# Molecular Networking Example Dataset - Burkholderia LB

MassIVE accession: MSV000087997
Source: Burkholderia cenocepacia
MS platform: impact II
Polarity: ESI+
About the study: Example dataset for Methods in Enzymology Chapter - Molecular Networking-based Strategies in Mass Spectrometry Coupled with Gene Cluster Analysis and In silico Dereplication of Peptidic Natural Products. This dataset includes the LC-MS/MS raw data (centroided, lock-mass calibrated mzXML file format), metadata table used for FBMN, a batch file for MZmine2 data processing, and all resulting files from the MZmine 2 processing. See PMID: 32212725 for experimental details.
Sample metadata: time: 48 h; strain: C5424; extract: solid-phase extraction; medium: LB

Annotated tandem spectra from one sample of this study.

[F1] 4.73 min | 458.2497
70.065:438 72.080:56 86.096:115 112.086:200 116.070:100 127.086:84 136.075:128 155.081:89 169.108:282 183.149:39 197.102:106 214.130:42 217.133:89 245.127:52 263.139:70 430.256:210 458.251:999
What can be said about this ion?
Ion C22H32N7O4+, likely [M+H]+ of C22H31N7O4; structure open. Class: Carboxylic acids and derivatives.
Candidates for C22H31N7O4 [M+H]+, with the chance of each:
N=C(N)NCCCC1NC(=O)C(Cc2ccccc2)NC(=O)C2CCCN2C(=O)CNC1=O (in silico) (7%)
N=C(N)NCCCC1NC(=O)CNC(=O)C2CCCN2C(=O)C(Cc2ccccc2)NC1=O (in silico) (6%)
other (87%)
Fragment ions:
70.065 C4H8N+
72.080 C4H10N+
86.096 C5H12N+
112.086 C5H10N3+
116.070 C5H10NO2+
127.086 C6H11N2O+
136.075 C8H10NO+
155.081 C7H11N2O2+
169.108 C7H13N4O+
183.149 C10H19N2O+
197.102 C8H13N4O2+
214.130 C8H16N5O2+
217.133 C13H17N2O+
245.127 C14H17N2O2+
263.139 C14H19N2O3+ (C8H13N5O lost)
430.256 C21H32N7O3+ (CO lost)
458.251 C22H32N7O4+ (precursor)

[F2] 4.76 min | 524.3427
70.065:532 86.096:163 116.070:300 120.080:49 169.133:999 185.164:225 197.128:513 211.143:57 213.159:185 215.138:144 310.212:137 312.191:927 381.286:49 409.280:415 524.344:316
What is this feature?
Ion C26H46N5O6+, likely [M+H]+ of C26H45N5O6; structure open.
Candidates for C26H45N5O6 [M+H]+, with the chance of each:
CC(C)CC(NC(=O)C(N)C(C)C)C(=O)N1CCCC1C(=O)NC(C(=O)N1CCCC1C(=O)O)C(C)C (45%)
CCC(C)C(NC(=O)C(N)C(C)C)C(=O)N1CCCC1C(=O)NC(C(=O)N1CCCC1C(=O)O)C(C)C (in silico) (5%)
other (50%)
Fragment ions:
70.065 C4H8N+
86.096 C5H12N+
116.070 C5H10NO2+
120.080 C8H10N+
169.133 C9H17N2O+
185.164 C10H21N2O+
197.128 C10H17N2O2+
211.143 C11H19N2O2+
213.159 C11H21N2O2+
215.138 C10H19N2O3+
310.212 C16H28N3O3+
312.191 C15H26N3O4+
409.280 C21H37N4O4+ (C5H9NO2 lost)
524.344 C26H46N5O6+ (precursor)

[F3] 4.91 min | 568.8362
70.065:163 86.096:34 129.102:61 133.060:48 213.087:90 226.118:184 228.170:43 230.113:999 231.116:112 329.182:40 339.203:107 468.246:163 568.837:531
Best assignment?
No confident match or formula.

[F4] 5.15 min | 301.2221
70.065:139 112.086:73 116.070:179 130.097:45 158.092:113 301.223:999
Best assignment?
Ion C14H29N4O3+, likely [M+H]+ of C14H28N4O3; structure open. Class: Carboxylic acids and derivatives.
Fragment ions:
70.065 C4H8N+
112.086 C5H10N3+ (C9H19NO3 lost)
116.070 C5H10NO2+ (C9H19N3O lost)
130.097 C5H12N3O+ (C9H17NO2 lost)
158.092 C6H12N3O2+ (C8H17NO lost)
301.223 C14H29N4O3+ (precursor)

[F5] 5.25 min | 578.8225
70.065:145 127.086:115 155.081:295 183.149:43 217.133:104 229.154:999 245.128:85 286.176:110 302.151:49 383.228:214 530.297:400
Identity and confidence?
No confident match or formula.

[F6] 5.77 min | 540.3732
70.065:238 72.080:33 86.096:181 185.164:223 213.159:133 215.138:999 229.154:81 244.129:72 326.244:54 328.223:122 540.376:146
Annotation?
Ion C27H50N5O6+, likely [M+H]+ of C27H49N5O6; structure open. Class: Polypeptides.
Fragment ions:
70.065 C4H8N+
86.096 C5H12N+
185.164 C10H21N2O+
213.159 C11H21N2O2+
215.138 C10H19N2O3+
229.154 C11H21N2O3+
244.129 C10H18N3O4+
326.244 C17H32N3O3+
328.223 C16H30N3O4+
540.376 C27H50N5O6+ (precursor)

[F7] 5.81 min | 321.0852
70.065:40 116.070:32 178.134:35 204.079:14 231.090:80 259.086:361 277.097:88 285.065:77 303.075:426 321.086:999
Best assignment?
Ion C18H13N2O4+, likely [M+H]+ of C18H12N2O4; structure open.
Fragment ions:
231.090 C16H11N2+ (C2H2O4 lost)
259.086 C17H11N2O+ (CH2O3 lost)
277.097 C17H13N2O2+ (CO2 lost)
303.075 C18H11N2O3+ (H2O lost)
321.086 C18H13N2O4+ (precursor)

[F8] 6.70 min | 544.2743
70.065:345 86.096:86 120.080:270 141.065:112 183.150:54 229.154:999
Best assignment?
Ion formula C27H38N5O7+; adduct and structure open. Class: Polypeptides.
Fragment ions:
70.065 C4H8N+
86.096 C5H12N+
120.080 C8H10N+
141.065 C6H9N2O2+
183.150 C10H19N2O+
229.154 C11H21N2O3+

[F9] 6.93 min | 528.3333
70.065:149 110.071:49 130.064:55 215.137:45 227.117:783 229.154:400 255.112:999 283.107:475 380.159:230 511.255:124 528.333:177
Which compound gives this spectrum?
No annotation.

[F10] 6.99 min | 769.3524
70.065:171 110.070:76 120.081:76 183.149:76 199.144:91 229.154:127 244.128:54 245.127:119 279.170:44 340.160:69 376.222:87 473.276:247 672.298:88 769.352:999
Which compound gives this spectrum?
Ion C39H50N6NaO9+, likely [M+Na]+ of C39H50N6O9; structure open. Another ion of the same compound would help confirm this.
Fragment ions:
70.065 C4H8N+
110.070 C5H8N3+
120.081 C8H10N+
183.149 C10H19N2O+
769.352 C39H50N6NaO9+ (precursor)

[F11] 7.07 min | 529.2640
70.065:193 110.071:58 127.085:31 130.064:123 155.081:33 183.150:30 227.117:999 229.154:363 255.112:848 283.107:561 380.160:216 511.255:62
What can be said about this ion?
Ion formula C27H37N4O7+; adduct and structure open. Another ion of the same compound would help confirm this.
Fragment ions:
70.065 C4H8N+
110.071 C5H8N3+
130.064 C9H8N+
227.117 C14H15N2O+
229.154 C11H21N2O3+
255.112 C15H15N2O2+
283.107 C16H15N2O3+
511.255 C27H35N4O6+ (H2O lost)

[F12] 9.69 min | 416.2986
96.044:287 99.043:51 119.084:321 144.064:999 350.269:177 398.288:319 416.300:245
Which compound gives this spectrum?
Best ion formula, uncertain: C22H42NO6+.
Fragment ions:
96.044 C5H6NO+
99.043 C5H7O2+
119.084 C9H11+
144.064 C6H10NO3+
350.269 C21H36NO3+ (CH6O3 lost)
398.288 C22H40NO5+ (H2O lost)
416.300 C22H42NO6+ (precursor)
